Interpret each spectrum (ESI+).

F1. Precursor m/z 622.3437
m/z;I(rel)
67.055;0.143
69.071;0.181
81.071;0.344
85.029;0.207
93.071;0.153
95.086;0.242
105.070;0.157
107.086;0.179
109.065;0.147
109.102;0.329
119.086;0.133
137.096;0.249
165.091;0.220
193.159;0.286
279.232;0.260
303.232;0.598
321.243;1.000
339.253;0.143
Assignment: C29H52NO13+; most likely C29H48O13 as [M+NH4]+. No structure assigned. Energy setting: 27.5.
Assigned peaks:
339.253: C20H35O4+
321.243: C20H33O3+
303.232: C20H31O2+
279.232: C18H31O2+
193.159: C13H21O+
165.091: C10H13O2+
137.096: C9H13O+
119.086: C9H11+
109.102: C8H13+
109.065: C7H9O+
107.086: C8H11+
105.070: C8H9+
95.086: C7H11+
93.071: C7H9+
85.029: C4H5O2+
81.071: C6H9+
69.071: C5H9+
67.055: C5H7+

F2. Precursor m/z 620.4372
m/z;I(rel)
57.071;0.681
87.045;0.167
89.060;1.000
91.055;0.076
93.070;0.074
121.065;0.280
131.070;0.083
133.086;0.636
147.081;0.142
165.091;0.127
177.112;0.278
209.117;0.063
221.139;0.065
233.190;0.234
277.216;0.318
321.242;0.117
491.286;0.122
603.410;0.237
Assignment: C32H62NO10+; most likely C32H58O10 as [M+NH4]+. No structure assigned. Energy setting: 27.5.
Candidates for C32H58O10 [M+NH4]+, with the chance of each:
Igepal CA, CC(C)(C)CC(C)(C)c1ccc(OCCOCCOCCOCCOCCOCCOCCOCCOCCO)cc1, p=48%
CCCCCCCCc1ccc(OCCOCCOCCOCCOCCOCCOCCOCCOCCO)cc1, p=10%
none of these, p=42%
Assigned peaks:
603.410: C32H59O10+ (loss of NH3)
491.286: C24H43O10+
321.242: C20H33O3+
277.216: C18H29O2+
233.190: C16H25O+
221.139: C10H21O5+
209.117: C12H17O3+
177.112: C8H17O4+
165.091: C10H13O2+
147.081: C10H11O+
133.086: C6H13O3+
131.070: C6H11O3+
121.065: C8H9O+
93.070: C7H9+
91.055: C7H7+
89.060: C4H9O2+
87.045: C4H7O2+
57.071: C4H9+

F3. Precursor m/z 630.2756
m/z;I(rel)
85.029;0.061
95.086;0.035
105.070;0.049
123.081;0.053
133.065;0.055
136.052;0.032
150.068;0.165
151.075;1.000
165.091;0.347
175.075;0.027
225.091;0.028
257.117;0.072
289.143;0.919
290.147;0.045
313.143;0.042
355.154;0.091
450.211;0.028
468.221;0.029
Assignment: C29H44NO14+; most likely C29H40O14 as [M+NH4]+. No structure assigned. Likely class: Stilbenes. Energy setting: 27.5.
Assigned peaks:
313.143: C19H21O4+
289.143: C17H21O4+
257.117: C16H17O3+
165.091: C10H13O2+
151.075: C9H11O2+
150.068: C9H10O2+•
133.065: C9H9O+
123.081: C8H11O+
105.070: C8H9+
85.029: C4H5O2+

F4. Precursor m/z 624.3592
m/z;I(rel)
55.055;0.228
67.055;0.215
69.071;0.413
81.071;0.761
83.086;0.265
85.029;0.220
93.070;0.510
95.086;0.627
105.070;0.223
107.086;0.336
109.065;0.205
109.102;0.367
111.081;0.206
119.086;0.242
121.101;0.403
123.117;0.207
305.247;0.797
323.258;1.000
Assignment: C29H54NO13+; most likely C29H50O13 as [M+NH4]+. No structure assigned. Energy setting: 27.5.
Assigned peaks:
323.258: C20H35O3+
305.247: C20H33O2+
123.117: C9H15+
121.101: C9H13+
119.086: C9H11+
111.081: C7H11O+
109.102: C8H13+
109.065: C7H9O+
107.086: C8H11+
105.070: C8H9+
95.086: C7H11+
93.070: C7H9+
85.029: C4H5O2+
83.086: C6H11+
81.071: C6H9+
69.071: C5H9+
67.055: C5H7+
55.055: C4H7+

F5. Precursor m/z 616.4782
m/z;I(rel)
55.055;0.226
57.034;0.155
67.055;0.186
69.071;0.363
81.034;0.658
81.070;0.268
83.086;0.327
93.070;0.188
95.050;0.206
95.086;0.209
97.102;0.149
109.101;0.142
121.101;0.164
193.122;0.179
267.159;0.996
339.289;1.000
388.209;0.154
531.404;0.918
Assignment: C34H66NO8+; most likely C34H62O8 as [M+NH4]+. No structure assigned. Energy setting: 27.5.
Assigned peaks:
531.404: C33H55O5+ (loss of CH11NO3)
388.209: C19H32O8+•
339.289: C21H39O3+
267.159: C15H23O4+
193.122: C12H17O2+
121.101: C9H13+
109.101: C8H13+
97.102: C7H13+
95.086: C7H11+
95.050: C6H7O+
93.070: C7H9+
83.086: C6H11+
81.070: C6H9+
81.034: C5H5O+
69.071: C5H9+
67.055: C5H7+
57.034: C3H5O+
55.055: C4H7+

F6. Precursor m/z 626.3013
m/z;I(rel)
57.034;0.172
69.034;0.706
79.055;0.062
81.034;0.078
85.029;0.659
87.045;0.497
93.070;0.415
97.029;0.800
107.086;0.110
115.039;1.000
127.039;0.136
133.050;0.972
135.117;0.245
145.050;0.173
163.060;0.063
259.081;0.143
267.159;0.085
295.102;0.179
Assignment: C27H48NO15+; most likely C27H44O15 as [M+NH4]+. No structure assigned. Likely class: Prenol lipids. Energy setting: 27.5.
Assigned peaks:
295.102: C11H19O9+
267.159: C15H23O4+
259.081: C11H15O7+
163.060: C6H11O5+
145.050: C6H9O4+
135.117: C10H15+
133.050: C5H9O4+
127.039: C6H7O3+
115.039: C5H7O3+
107.086: C8H11+
97.029: C5H5O2+
93.070: C7H9+
87.045: C4H7O2+
85.029: C4H5O2+
81.034: C5H5O+
79.055: C6H7+
69.034: C4H5O+
57.034: C3H5O+

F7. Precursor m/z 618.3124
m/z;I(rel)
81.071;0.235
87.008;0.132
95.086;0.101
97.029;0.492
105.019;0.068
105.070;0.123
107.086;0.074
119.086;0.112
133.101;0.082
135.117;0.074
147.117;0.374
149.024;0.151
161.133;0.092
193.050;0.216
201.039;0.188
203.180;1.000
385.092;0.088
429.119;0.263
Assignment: C29H48NO13+; most likely C29H44O13 as [M+NH4]+. No structure assigned. Energy setting: 27.5.
Assigned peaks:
203.180: C15H23+
201.039: C8H9O6+
193.050: C10H9O4+
161.133: C12H17+
149.024: C8H5O3+
147.117: C11H15+
135.117: C10H15+
133.101: C10H13+
119.086: C9H11+
107.086: C8H11+
105.070: C8H9+
105.019: C3H5O4+
97.029: C5H5O2+
95.086: C7H11+
87.008: C3H3O3+
81.071: C6H9+

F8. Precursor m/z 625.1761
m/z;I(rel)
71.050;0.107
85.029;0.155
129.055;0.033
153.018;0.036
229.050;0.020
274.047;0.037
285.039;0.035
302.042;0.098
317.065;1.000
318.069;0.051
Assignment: Composition C28H33O16+; not identified further. Likely class: Flavonoids. Energy setting: 27.5.
Assigned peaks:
317.065: C16H13O7+
85.029: C4H5O2+
71.050: C4H7O+

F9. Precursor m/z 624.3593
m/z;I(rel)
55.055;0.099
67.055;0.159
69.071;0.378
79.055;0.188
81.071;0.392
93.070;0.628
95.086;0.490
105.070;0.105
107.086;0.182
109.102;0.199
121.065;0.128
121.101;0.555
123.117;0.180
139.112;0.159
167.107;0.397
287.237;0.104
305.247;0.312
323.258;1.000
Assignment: C29H54NO13+; most likely C29H50O13 as [M+NH4]+. No structure assigned. Energy setting: 27.5.
Assigned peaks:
323.258: C20H35O3+
305.247: C20H33O2+
287.237: C20H31O+
167.107: C10H15O2+
139.112: C9H15O+
123.117: C9H15+
121.101: C9H13+
121.065: C8H9O+
109.102: C8H13+
107.086: C8H11+
105.070: C8H9+
95.086: C7H11+
93.070: C7H9+
81.071: C6H9+
79.055: C6H7+
69.071: C5H9+
67.055: C5H7+
55.055: C4H7+

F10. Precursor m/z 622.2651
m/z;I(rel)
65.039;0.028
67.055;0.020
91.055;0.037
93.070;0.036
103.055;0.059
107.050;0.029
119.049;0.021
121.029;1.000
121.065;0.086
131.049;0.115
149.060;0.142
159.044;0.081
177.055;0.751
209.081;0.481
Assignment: Unassigned. Energy setting: 27.5.

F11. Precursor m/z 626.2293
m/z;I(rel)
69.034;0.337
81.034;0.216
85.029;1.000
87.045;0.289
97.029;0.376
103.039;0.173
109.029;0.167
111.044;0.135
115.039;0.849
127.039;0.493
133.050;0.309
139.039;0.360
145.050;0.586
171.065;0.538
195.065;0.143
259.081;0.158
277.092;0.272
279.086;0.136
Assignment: C25H40NO17+; most likely C25H36O17 as [M+NH4]+. No structure assigned. Energy setting: 27.5.
Candidates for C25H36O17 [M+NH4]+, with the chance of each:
COc1cc(OC2OC(COC(=O)CC(C)(O)CC(=O)O)C(O)C(O)C2OC2OCC(O)(CO)C2O)cc(OC)c1O (in silico), p=13%
none of these, p=87%
Assigned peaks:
279.086: C14H15O6+
277.092: C11H17O8+
259.081: C11H15O7+
195.065: C10H11O4+
171.065: C8H11O4+
145.050: C6H9O4+
139.039: C7H7O3+
133.050: C5H9O4+
127.039: C6H7O3+
115.039: C5H7O3+
111.044: C6H7O2+
109.029: C6H5O2+
103.039: C4H7O3+
97.029: C5H5O2+
87.045: C4H7O2+
85.029: C4H5O2+
81.034: C5H5O+
69.034: C4H5O+

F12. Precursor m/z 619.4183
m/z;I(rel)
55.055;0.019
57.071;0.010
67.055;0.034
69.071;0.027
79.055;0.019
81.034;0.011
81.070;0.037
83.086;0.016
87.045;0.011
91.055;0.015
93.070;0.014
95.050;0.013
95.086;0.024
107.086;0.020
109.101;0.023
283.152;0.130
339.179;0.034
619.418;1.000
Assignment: C34H60NaO8+; most likely C34H60O8 as [M+Na]+. No structure assigned. Energy setting: 27.5.
Assigned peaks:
619.418: precursor
339.179: C16H28NaO6+
283.152: C13H24NaO5+
109.101: C8H13+
107.086: C8H11+
95.086: C7H11+
95.050: C6H7O+
93.070: C7H9+
91.055: C7H7+
87.045: C4H7O2+
83.086: C6H11+
81.070: C6H9+
81.034: C5H5O+
79.055: C6H7+
69.071: C5H9+
67.055: C5H7+
57.071: C4H9+
55.055: C4H7+

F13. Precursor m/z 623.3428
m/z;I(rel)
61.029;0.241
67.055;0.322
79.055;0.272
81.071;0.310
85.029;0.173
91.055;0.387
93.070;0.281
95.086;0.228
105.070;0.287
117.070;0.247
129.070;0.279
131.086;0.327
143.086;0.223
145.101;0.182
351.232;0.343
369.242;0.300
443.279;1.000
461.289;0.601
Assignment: Composition C33H51O11+; not identified further. Energy setting: 27.5.
Assigned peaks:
461.289: C27H41O6+
443.279: C27H39O5+
369.242: C24H33O3+
351.232: C24H31O2+
145.101: C11H13+
143.086: C11H11+
131.086: C10H11+
129.070: C10H9+
117.070: C9H9+
105.070: C8H9+
95.086: C7H11+
93.070: C7H9+
91.055: C7H7+
85.029: C4H5O2+
81.071: C6H9+
79.055: C6H7+
67.055: C5H7+
61.029: C2H5O2+

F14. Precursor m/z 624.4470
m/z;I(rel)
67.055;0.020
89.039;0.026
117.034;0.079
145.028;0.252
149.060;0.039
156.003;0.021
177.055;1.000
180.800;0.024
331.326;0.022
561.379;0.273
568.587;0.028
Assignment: C35H62NO8+; most likely C35H58O8 as [M+NH4]+. No structure assigned. Likely class: Cinnamic acids and derivatives. Energy setting: 27.5.
Candidates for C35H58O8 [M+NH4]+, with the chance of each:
COc1cc(C=CC(=O)OCC(O)COC(=O)CCCCCCCCCCCCCCCCCCCCCO)ccc1O (in silico), p=11%
COc1cc(C=CC(=O)OCCCCCCCCCCCCCCCCCCCCCC(=O)OCC(O)CO)ccc1O (in silico), p=5%
none of these, p=84%
Assigned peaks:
561.379: C33H53O7+ (loss of C2H9NO)
177.055: C10H9O3+
145.028: C9H5O2+
117.034: C8H5O+

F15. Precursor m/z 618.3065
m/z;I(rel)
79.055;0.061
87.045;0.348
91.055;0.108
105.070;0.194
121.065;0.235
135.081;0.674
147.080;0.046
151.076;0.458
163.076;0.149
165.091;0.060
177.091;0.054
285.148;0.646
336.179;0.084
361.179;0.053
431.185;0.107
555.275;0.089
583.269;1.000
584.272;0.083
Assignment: C36H44NO8+; most likely C36H40O8 as [M+NH4]+. No structure assigned. Energy setting: 27.5.
Assigned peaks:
583.269: C36H39O7+ (loss of H2O + NH3)
555.275: C35H39O6+ (loss of CH5NO2)
431.185: C27H27O5+
361.179: C24H25O3+
285.148: C18H21O3+
177.091: C11H13O2+
165.091: C10H13O2+
163.076: C10H11O2+
151.076: C9H11O2+
147.080: C10H11O+
135.081: C9H11O+
121.065: C8H9O+
105.070: C8H9+
91.055: C7H7+
87.045: C4H7O2+
79.055: C6H7+

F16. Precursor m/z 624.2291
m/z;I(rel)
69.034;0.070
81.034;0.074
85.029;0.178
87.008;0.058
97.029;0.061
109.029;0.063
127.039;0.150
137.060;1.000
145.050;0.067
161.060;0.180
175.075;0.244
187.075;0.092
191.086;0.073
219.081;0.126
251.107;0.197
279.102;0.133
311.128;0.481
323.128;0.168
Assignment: C29H38NO14+; most likely C29H34O14 as [M+NH4]+. No structure assigned. Likely class: 2-arylbenzofuran flavonoids. Energy setting: 27.5.
Assigned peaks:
323.128: C20H19O4+
311.128: C19H19O4+
279.102: C18H15O3+
251.107: C17H15O2+
219.081: C16H11O+
191.086: C15H11+
187.075: C12H11O2+
175.075: C11H11O2+
161.060: C10H9O2+
145.050: C6H9O4+
137.060: C8H9O2+
127.039: C6H7O3+
109.029: C6H5O2+
97.029: C5H5O2+
87.008: C3H3O3+
85.029: C4H5O2+
81.034: C5H5O+
69.034: C4H5O+

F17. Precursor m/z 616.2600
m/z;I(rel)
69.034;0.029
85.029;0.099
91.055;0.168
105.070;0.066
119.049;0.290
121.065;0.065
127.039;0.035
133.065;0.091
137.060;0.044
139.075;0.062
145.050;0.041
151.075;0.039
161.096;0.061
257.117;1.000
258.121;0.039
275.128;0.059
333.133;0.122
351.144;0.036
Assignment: C28H42NO14+; most likely C28H38O14 as [M+NH4]+. No structure assigned. Likely class: Stilbenes. Energy setting: 27.5.
Assigned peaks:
333.133: C18H21O6+
275.128: C16H19O4+
257.117: C16H17O3+
161.096: C11H13O+
145.050: C6H9O4+
139.075: C8H11O2+
137.060: C8H9O2+
133.065: C9H9O+
121.065: C8H9O+
119.049: C8H7O+
105.070: C8H9+
91.055: C7H7+
85.029: C4H5O2+

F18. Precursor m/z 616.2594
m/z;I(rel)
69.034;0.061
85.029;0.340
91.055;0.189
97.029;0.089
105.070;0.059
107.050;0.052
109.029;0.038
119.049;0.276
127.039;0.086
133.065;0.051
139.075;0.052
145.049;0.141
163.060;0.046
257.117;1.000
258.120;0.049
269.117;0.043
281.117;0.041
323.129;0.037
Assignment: C28H42NO14+; most likely C28H38O14 as [M+NH4]+. No structure assigned. Likely class: Stilbenes. Energy setting: 27.5.
Assigned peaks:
281.117: C18H17O3+
269.117: C17H17O3+
257.117: C16H17O3+
163.060: C6H11O5+
145.049: C6H9O4+
139.075: C8H11O2+
133.065: C9H9O+
127.039: C6H7O3+
119.049: C8H7O+
107.050: C7H7O+
105.070: C8H9+
97.029: C5H5O2+
91.055: C7H7+
85.029: C4H5O2+
69.034: C4H5O+

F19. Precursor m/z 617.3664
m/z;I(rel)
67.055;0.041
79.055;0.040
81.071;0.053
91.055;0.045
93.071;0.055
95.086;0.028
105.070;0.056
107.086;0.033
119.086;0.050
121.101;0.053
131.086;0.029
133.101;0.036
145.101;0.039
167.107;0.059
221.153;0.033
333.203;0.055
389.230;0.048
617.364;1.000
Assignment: C33H54NaO9+; most likely C33H54O9 as [M+Na]+. No structure assigned. Energy setting: 27.5.
Assigned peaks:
617.364: precursor
389.230: C21H34NaO5+
333.203: C18H30NaO4+
221.153: C14H21O2+
167.107: C10H15O2+
145.101: C11H13+
133.101: C10H13+
131.086: C10H11+
121.101: C9H13+
119.086: C9H11+
107.086: C8H11+
105.070: C8H9+
95.086: C7H11+
93.071: C7H9+
91.055: C7H7+
81.071: C6H9+
79.055: C6H7+
67.055: C5H7+

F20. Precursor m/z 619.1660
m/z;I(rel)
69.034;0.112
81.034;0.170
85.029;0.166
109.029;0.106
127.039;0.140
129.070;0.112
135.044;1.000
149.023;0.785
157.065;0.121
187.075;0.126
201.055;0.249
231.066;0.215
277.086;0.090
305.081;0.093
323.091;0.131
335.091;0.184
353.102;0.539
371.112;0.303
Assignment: C29H31O15+; most likely C29H30O15 as [M+H]+. No structure assigned. Likely class: Lignan glycosides. Energy setting: 27.5.
Assigned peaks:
371.112: C20H19O7+
353.102: C20H17O6+
335.091: C20H15O5+
323.091: C19H15O5+
305.081: C19H13O4+
277.086: C18H13O3+
231.066: C13H11O4+
201.055: C12H9O3+
187.075: C12H11O2+
157.065: C11H9O+
149.023: C8H5O3+
135.044: C8H7O2+
129.070: C10H9+
127.039: C6H7O3+
109.029: C6H5O2+
85.029: C4H5O2+
81.034: C5H5O+
69.034: C4H5O+

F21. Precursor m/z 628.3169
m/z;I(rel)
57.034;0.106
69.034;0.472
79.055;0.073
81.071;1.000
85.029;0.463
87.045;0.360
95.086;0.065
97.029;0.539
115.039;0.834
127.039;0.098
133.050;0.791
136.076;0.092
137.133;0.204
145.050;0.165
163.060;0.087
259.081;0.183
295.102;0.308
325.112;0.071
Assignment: C27H50NO15+; most likely C27H46O15 as [M+NH4]+. No structure assigned. Energy setting: 27.5.
Assigned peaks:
325.112: C12H21O10+
295.102: C11H19O9+
259.081: C11H15O7+
163.060: C6H11O5+
145.050: C6H9O4+
137.133: C10H17+
133.050: C5H9O4+
127.039: C6H7O3+
115.039: C5H7O3+
97.029: C5H5O2+
95.086: C7H11+
87.045: C4H7O2+
85.029: C4H5O2+
81.071: C6H9+
79.055: C6H7+
69.034: C4H5O+
57.034: C3H5O+

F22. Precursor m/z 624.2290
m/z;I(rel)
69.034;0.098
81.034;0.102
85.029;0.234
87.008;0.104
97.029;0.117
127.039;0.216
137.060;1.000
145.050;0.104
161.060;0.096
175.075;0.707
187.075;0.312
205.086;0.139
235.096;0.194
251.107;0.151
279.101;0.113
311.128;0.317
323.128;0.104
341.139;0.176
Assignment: C29H38NO14+; most likely C29H34O14 as [M+NH4]+. No structure assigned. Energy setting: 27.5.
Assigned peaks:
341.139: C20H21O5+
323.128: C20H19O4+
311.128: C19H19O4+
279.101: C18H15O3+
251.107: C17H15O2+
235.096: C13H15O4+
205.086: C12H13O3+
187.075: C12H11O2+
175.075: C11H11O2+
161.060: C10H9O2+
145.050: C6H9O4+
137.060: C8H9O2+
127.039: C6H7O3+
97.029: C5H5O2+
87.008: C3H3O3+
85.029: C4H5O2+
81.034: C5H5O+
69.034: C4H5O+

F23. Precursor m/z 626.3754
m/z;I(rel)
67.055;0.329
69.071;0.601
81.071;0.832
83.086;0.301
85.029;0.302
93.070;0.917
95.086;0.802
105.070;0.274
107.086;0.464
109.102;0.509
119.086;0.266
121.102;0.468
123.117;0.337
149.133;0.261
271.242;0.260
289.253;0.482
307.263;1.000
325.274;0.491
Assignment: C29H56NO13+; most likely C29H52O13 as [M+NH4]+. No structure assigned. Energy setting: 27.5.
Assigned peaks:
325.274: C20H37O3+
307.263: C20H35O2+
289.253: C20H33O+
271.242: C20H31+
149.133: C11H17+
123.117: C9H15+
121.102: C9H13+
119.086: C9H11+
109.102: C8H13+
107.086: C8H11+
105.070: C8H9+
95.086: C7H11+
93.070: C7H9+
85.029: C4H5O2+
83.086: C6H11+
81.071: C6H9+
69.071: C5H9+
67.055: C5H7+

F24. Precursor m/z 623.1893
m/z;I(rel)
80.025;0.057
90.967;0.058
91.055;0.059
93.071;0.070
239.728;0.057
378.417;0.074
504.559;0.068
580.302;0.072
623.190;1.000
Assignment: Unknown. Energy setting: 27.5.

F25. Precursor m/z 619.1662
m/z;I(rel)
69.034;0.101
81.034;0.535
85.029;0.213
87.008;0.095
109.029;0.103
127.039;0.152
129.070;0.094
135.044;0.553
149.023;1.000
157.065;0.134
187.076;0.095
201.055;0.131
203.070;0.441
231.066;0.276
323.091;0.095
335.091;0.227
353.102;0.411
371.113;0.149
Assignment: C29H31O15+; most likely C29H30O15 as [M+H]+. No structure assigned. Likely class: Lignan glycosides. Energy setting: 27.5.
Assigned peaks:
371.113: C20H19O7+
353.102: C20H17O6+
335.091: C20H15O5+
323.091: C19H15O5+
231.066: C13H11O4+
203.070: C12H11O3+
201.055: C12H9O3+
187.076: C12H11O2+
157.065: C11H9O+
149.023: C8H5O3+
135.044: C8H7O2+
129.070: C10H9+
127.039: C6H7O3+
109.029: C6H5O2+
87.008: C3H3O3+
85.029: C4H5O2+
81.034: C5H5O+
69.034: C4H5O+

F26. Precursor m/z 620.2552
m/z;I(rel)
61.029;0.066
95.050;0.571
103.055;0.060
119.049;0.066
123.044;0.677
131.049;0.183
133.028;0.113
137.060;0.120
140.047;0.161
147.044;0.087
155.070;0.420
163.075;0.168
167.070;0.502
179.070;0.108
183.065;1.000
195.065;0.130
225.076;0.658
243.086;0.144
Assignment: C27H42NO15+; most likely C27H38O15 as [M+NH4]+. No structure assigned. Energy setting: 27.5.
Candidates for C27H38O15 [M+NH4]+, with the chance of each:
COc1cc(C(O)C(CO)Oc2c(OC)cc(C(O)C(O)CO)cc2OC)ccc1OC1OC(CO)C(O)C(O)C1O (in silico), p=9%
COc1cc(C(OC2OC(CO)C(O)C(O)C2O)C(CO)Oc2c(OC)cc(C(O)C(O)CO)cc2OC)ccc1O (in silico), p=5%
none of these, p=86%
Assigned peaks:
243.086: C11H15O6+
225.076: C11H13O5+
195.065: C10H11O4+
183.065: C9H11O4+
179.070: C10H11O3+
167.070: C9H11O3+
163.075: C10H11O2+
155.070: C8H11O3+
147.044: C9H7O2+
140.047: C7H8O3+•
137.060: C8H9O2+
133.028: C8H5O2+
131.049: C9H7O+
123.044: C7H7O2+
119.049: C8H7O+
103.055: C8H7+
95.050: C6H7O+
61.029: C2H5O2+

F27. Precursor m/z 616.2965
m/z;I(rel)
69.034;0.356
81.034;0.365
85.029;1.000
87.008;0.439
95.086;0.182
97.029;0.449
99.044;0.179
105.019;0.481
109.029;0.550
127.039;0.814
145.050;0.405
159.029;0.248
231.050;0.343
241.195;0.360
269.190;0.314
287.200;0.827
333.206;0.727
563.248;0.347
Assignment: C29H46NO13+; most likely C29H42O13 as [M+NH4]+. No structure assigned. Likely class: Prenol lipids. Energy setting: 27.5.
Assigned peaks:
563.248: C29H39O11+ (loss of 2 H2O + NH3)
333.206: C20H29O4+
287.200: C19H27O2+
269.190: C19H25O+
241.195: C18H25+
231.050: C9H11O7+
159.029: C6H7O5+
145.050: C6H9O4+
127.039: C6H7O3+
109.029: C6H5O2+
105.019: C3H5O4+
99.044: C5H7O2+
97.029: C5H5O2+
95.086: C7H11+
87.008: C3H3O3+
85.029: C4H5O2+
81.034: C5H5O+
69.034: C4H5O+

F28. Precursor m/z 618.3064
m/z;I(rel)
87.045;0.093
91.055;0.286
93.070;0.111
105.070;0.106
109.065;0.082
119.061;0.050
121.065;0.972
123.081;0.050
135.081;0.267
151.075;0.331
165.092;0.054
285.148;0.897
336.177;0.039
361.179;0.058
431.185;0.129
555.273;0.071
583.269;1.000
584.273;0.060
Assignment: C36H44NO8+; most likely C36H40O8 as [M+NH4]+. No structure assigned. Energy setting: 27.5.
Assigned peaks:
583.269: C36H39O7+ (loss of H2O + NH3)
555.273: C35H39O6+ (loss of CH5NO2)
431.185: C27H27O5+
361.179: C24H25O3+
285.148: C18H21O3+
165.092: C10H13O2+
151.075: C9H11O2+
135.081: C9H11O+
123.081: C8H11O+
121.065: C8H9O+
109.065: C7H9O+
105.070: C8H9+
93.070: C7H9+
91.055: C7H7+
87.045: C4H7O2+

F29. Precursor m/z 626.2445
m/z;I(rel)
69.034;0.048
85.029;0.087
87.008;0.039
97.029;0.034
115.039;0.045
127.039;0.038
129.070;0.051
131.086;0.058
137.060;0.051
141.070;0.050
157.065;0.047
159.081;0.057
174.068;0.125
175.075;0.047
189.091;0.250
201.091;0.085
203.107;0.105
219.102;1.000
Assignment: C29H40NO14+; most likely C29H36O14 as [M+NH4]+. No structure assigned. Likely class: Lignan glycosides. Energy setting: 27.5.
Assigned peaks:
219.102: C13H15O3+
203.107: C13H15O2+
201.091: C13H13O2+
189.091: C12H13O2+
175.075: C11H11O2+
174.068: C11H10O2+•
159.081: C11H11O+
157.065: C11H9O+
141.070: C11H9+
137.060: C8H9O2+
131.086: C10H11+
129.070: C10H9+
115.039: C5H7O3+
85.029: C4H5O2+
69.034: C4H5O+

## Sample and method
Species named by the depositors: Stemona japonica
Acquired on: Q Exactive
Study: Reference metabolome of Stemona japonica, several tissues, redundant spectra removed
